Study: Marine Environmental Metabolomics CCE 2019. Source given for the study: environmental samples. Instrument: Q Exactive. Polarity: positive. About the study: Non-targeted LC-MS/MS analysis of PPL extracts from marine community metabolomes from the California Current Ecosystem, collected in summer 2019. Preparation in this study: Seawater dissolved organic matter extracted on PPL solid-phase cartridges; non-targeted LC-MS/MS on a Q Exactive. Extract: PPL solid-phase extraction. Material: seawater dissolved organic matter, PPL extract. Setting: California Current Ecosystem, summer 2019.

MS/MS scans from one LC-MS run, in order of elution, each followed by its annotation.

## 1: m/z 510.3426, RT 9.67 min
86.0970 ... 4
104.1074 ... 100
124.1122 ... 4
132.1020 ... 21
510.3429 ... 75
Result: Composition C28H48NO7+; not identified further. Confidence 0.91.
Peak assignments: 86.0970: C5H12N+; 104.1074: C5H14NO+; 132.1020: C6H14NO2+; 510.3429: precursor

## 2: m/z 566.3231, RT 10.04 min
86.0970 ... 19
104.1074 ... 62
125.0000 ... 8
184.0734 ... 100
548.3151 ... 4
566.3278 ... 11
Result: Composition C28H50NNaO7P+; not identified further. Confidence 0.98.
Peak assignments: 86.0970: C5H12N+; 104.1074: C5H14NO+; 566.3278: precursor

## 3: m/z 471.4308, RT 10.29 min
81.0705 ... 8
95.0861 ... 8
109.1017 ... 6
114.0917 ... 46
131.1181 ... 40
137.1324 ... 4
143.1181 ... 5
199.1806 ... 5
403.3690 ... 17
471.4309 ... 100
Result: Likely formula C31H54N2O ([M+H]+, ion C31H55N2O+). Class: Prenol lipids. Confidence 0.96.
Peak assignments: 81.0705: C6H9+; 95.0861: C7H11+; 109.1017: C8H13+; 114.0917: C6H12NO+; 131.1181: C6H15N2O+; 137.1324: C10H17+; 143.1181: C7H15N2O+; 199.1806: C11H23N2O+; 403.3690: C26H47N2O+ (loss of C5H8); 471.4309: precursor
Candidates for C31H54N2O [M+H]+, with the chance of each: CC(=O)NCCCCN(CC=C(C)C)CC=C(C)CCC=C(C)CCC=C(C)CCC=C(C)C (in silico): 10%; not listed: 90%

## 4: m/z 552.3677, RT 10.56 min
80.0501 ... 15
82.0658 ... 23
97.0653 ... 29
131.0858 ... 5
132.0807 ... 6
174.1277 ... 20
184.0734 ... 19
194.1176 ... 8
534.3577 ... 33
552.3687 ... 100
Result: Level 4: C34H50NO5+.
Peak assignments: 80.0501: C5H6N+; 82.0658: C5H8N+; 97.0653: C6H9O+; 131.0858: C10H11+; 132.0807: C9H10N+; 174.1277: C12H16N+; 184.0734: C9H12O4+•; 194.1176: C11H16NO2+; 534.3577: C34H48NO4+ (loss of H2O); 552.3687: precursor

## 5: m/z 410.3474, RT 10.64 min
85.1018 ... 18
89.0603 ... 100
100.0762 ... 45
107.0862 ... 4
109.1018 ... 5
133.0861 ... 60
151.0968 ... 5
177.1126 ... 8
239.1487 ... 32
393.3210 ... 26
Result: Composition C21H48NO6+; not identified further. Confidence 1.00.
Peak assignments: 85.1018: C6H13+; 107.0862: C8H11+; 109.1018: C8H13+; 151.0968: C6H15O4+; 239.1487: C10H23O6+; 393.3210: C21H45O6+ (loss of NH3)

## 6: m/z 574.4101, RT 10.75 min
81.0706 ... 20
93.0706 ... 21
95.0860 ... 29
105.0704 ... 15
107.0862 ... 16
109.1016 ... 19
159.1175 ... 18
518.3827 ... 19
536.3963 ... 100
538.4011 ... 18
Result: Composition C34H56NO6+; not identified further. Confidence 0.97.
Peak assignments: 81.0706: C6H9+; 93.0706: C7H9+; 95.0860: C7H11+; 105.0704: C8H9+; 107.0862: C8H11+; 109.1016: C8H13+; 159.1175: C12H15+; 536.3963: C31H54NO6+ (loss of C3H2)

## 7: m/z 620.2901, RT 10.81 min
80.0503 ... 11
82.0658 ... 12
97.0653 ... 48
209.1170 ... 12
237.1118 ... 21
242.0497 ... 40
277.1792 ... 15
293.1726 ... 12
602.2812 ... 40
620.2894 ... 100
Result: Formula only (level 4): C32H39FN7O3P, [M+H]+.
Peak assignments: 82.0658: C5H8N+; 620.2894: precursor

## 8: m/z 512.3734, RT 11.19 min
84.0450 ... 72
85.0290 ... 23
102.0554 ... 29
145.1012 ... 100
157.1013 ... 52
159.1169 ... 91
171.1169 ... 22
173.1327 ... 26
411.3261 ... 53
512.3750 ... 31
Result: Composition C32H50NO4+; not identified further. Confidence 0.98.
Peak assignments: 84.0450: C4H6NO+; 85.0290: C4H5O2+; 102.0554: C4H8NO2+; 157.1013: C12H13+; 159.1169: C12H15+; 171.1169: C13H15+; 173.1327: C13H17+; 411.3261: C28H43O2+; 512.3750: precursor

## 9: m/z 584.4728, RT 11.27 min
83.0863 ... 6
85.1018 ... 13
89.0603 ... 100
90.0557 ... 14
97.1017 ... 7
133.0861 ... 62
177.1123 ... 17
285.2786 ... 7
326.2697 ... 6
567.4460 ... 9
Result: Composition C30H66NO9+; not identified further. Confidence 1.00.
Peak assignments: 83.0863: C6H11+; 85.1018: C6H13+; 89.0603: C4H9O2+; 97.1017: C7H13+; 177.1123: C8H17O4+

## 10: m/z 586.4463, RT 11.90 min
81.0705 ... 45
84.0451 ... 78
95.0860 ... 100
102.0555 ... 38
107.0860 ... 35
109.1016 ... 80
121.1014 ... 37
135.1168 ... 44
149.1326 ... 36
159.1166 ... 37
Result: Composition C36H60NO5+; not identified further. Confidence 0.97.
Peak assignments: 81.0705: C6H9+; 84.0451: C4H6NO+; 95.0860: C7H11+; 102.0555: C4H8NO2+; 107.0860: C8H11+; 109.1016: C8H13+; 121.1014: C9H13+; 135.1168: C10H15+; 149.1326: C11H17+; 159.1166: C12H15+
